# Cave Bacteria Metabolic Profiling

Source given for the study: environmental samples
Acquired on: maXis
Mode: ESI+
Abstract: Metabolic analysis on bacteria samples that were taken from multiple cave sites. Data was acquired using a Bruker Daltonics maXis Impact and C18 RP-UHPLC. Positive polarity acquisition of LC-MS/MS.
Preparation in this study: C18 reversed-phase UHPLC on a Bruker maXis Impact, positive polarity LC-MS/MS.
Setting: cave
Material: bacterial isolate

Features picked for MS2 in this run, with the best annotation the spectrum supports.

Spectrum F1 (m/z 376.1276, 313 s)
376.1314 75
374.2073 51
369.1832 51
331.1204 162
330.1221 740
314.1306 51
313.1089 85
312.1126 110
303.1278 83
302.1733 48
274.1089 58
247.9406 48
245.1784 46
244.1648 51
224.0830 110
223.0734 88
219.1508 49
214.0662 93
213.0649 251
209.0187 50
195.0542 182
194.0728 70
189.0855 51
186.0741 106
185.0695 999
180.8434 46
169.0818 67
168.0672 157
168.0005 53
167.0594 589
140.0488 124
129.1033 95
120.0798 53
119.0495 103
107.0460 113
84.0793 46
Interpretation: Ion C21H18N3O4+, likely [M+H]+ of C21H17N3O4; structure open. Estimated probability 0.95.
Fragment ions: 84.0793: C5H10N+; 107.0460: C2H7N2O3+; 119.0495: C8H7O+; 120.0798: C8H10N+; 140.0488: C10H6N+; 167.0594: C11H7N2+; 168.0672: C8H10NO3+; 185.0695: C11H9N2O+ loss of C10H9NO3; 195.0542: C12H7N2O+ loss of C9H11NO3; 213.0649: C12H9N2O2+ loss of C9H9NO2; 224.0830: C13H10N3O+ loss of C8H8O3; 312.1126: C20H14N3O+ loss of CH2O2 + H2O; 314.1306: C20H16N3O+ loss of CH2O3; 330.1221: C20H16N3O2+ loss of CH2O2; 376.1314: C21H18N3O4+ precursor
Candidates for C21H17N3O4 [M+H]+, with the chance of each: O=C(NC(Cc1ccc(O)cc1)C(=O)O)c1cc2c(cn1)[nH]c1ccccc12 (0.17); O=C(NC(Cc1ccc(O)cc1)C(=O)O)c1nccc2c1[nH]c1ccccc12 (in silico) (0.16); something else (0.67)

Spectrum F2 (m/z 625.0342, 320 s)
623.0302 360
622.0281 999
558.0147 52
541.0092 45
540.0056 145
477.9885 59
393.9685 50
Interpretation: Unassigned.

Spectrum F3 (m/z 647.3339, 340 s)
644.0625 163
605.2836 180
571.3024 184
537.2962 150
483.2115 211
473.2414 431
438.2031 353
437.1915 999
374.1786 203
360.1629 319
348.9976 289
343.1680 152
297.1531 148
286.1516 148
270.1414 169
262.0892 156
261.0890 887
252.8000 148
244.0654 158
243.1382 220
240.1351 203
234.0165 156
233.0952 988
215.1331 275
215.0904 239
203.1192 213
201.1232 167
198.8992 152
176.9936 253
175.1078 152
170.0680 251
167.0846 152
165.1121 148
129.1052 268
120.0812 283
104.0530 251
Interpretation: Not annotated.
